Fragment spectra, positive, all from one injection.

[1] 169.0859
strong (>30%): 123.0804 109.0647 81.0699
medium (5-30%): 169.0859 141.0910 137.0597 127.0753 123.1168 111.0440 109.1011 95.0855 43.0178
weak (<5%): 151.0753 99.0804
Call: Level 3: related to the [M+H-H2O]+ ion of Vanylglycol, COc1cc(C(O)CO)ccc1O, with +H2 (+2.0157 Da). That gives C9H13O3+. The formula is firmer than the structure. RT = 6.9 min.
Peaks: 81.0699 C6H9+ (loss of C3H4O3); 109.0647 C7H9O+ (loss of C2H4O2); 111.0440 C6H7O2+ (loss of C3H6O); 127.0753 C7H11O2+ (loss of C2H2O); 137.0597 C8H9O2+ (loss of CH4O); 151.0753 C9H11O2+ (loss of H2O); 169.0859 C9H13O3+ precursor

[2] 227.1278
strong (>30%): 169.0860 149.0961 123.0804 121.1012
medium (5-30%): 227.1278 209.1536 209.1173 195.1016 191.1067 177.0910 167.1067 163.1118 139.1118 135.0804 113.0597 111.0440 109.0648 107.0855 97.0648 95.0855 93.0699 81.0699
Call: Ion C12H19O4+, likely [M+H]+ of C12H18O4; structure open. (p = 0.84). RT = 6.9 min.
Peaks: 81.0699 C6H9+; 93.0699 C7H9+; 95.0855 C7H11+; 97.0648 C6H9O+; 107.0855 C8H11+; 109.0648 C7H9O+; 111.0440 C6H7O2+; 113.0597 C6H9O2+; 135.0804 C9H11O+ (loss of C3H8O3); 139.1118 C9H15O+ (loss of C3H4O3); 149.0961 C10H13O+ (loss of C2H6O3); 163.1118 C11H15O+ (loss of CH2O2 + H2O); 167.1067 C10H15O2+ (loss of C2H4O2); 169.0860 C9H13O3+ (loss of C3H6O); 177.0910 C11H13O2+ (loss of CH6O2); 191.1067 C12H15O2+ (loss of 2 H2O); 195.1016 C11H15O3+ (loss of CH4O); 209.1173 C12H17O3+ (loss of H2O); 227.1278 C12H19O4+ precursor

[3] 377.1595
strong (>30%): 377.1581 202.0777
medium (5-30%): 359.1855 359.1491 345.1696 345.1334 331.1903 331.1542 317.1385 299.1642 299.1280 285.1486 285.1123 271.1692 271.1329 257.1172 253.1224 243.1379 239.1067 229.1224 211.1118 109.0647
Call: Composition C20H25O7+; not identified further. (p = 1.00). RT = 6.9 min.
Peaks: 109.0647 C7H9O+; 211.1118 C15H15O+; 229.1224 C15H17O2+; 239.1067 C16H15O2+; 243.1379 C16H19O2+; 253.1224 C17H17O2+; 257.1172 C16H17O3+; 271.1329 C17H19O3+; 271.1692 C18H23O2+; 285.1123 C17H17O4+ (loss of C3H8O3); 285.1486 C18H21O3+ (loss of C2H4O4); 299.1280 C18H19O4+ (loss of C2H6O3); 299.1642 C19H23O3+ (loss of CH2O4); 317.1385 C18H21O5+ (loss of C2H4O2); 331.1542 C19H23O5+ (loss of CH2O2); 345.1334 C19H21O6+ (loss of CH4O); 359.1491 C20H23O6+ (loss of H2O); 377.1581 C20H25O7+ precursor

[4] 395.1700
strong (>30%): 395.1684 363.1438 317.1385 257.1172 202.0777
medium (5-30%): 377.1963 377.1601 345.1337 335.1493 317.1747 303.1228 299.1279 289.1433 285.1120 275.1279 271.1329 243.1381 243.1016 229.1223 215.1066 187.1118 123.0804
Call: Ion C20H27O8+, likely [M+H]+ of C20H26O8; structure open. (p = 0.93). RT = 6.9 min.
Peaks: 187.1118 C13H15O+; 215.1066 C14H15O2+; 229.1223 C15H17O2+; 243.1016 C15H15O3+; 243.1381 C16H19O2+; 257.1172 C16H17O3+; 271.1329 C17H19O3+; 275.1279 C16H19O4+; 285.1120 C17H17O4+; 289.1433 C17H21O4+; 299.1279 C18H19O4+ (loss of C2H8O4); 303.1228 C17H19O5+ (loss of C3H8O3); 317.1385 C18H21O5+ (loss of C2H6O3); 317.1747 C19H25O4+ (loss of CH2O4); 335.1493 C18H23O6+ (loss of C2H4O2); 345.1337 C19H21O6+ (loss of CH6O2); 363.1438 C19H23O7+ (loss of CH4O); 377.1601 C20H25O7+ (loss of H2O); 395.1684 C20H27O8+ precursor

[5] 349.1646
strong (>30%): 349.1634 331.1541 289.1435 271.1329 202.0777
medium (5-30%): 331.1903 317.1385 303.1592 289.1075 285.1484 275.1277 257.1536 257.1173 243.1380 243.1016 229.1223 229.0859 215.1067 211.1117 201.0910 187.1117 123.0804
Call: Composition C19H25O6+; not identified further. (p = 1.00). RT = 6.9 min.
Peaks: 187.1117 C13H15O+; 201.0910 C13H13O2+; 211.1117 C15H15O+; 215.1067 C14H15O2+; 229.0859 C14H13O3+; 229.1223 C15H17O2+; 243.1016 C15H15O3+; 243.1380 C16H19O2+; 257.1173 C16H17O3+ (loss of C3H8O3); 257.1536 C17H21O2+ (loss of C2H4O4); 271.1329 C17H19O3+ (loss of C2H6O3); 275.1277 C16H19O4+ (loss of C3H6O2); 285.1484 C18H21O3+ (loss of CH2O2 + H2O); 289.1075 C16H17O5+ (loss of C3H8O); 289.1435 C17H21O4+ (loss of C2H4O2); 303.1592 C18H23O4+ (loss of CH2O2); 317.1385 C18H21O5+ (loss of CH4O); 331.1541 C19H23O5+ (loss of H2O); 349.1634 C19H25O6+ precursor

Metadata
Source given for the study: environmental samples
Study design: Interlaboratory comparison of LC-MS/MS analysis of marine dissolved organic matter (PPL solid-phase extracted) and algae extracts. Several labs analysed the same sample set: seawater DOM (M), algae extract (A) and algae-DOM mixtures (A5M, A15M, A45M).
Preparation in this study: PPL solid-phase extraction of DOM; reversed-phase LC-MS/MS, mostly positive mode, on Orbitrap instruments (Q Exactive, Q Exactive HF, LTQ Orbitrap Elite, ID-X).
Extract: PPL solid-phase extraction
Method: laboratory 19
Material: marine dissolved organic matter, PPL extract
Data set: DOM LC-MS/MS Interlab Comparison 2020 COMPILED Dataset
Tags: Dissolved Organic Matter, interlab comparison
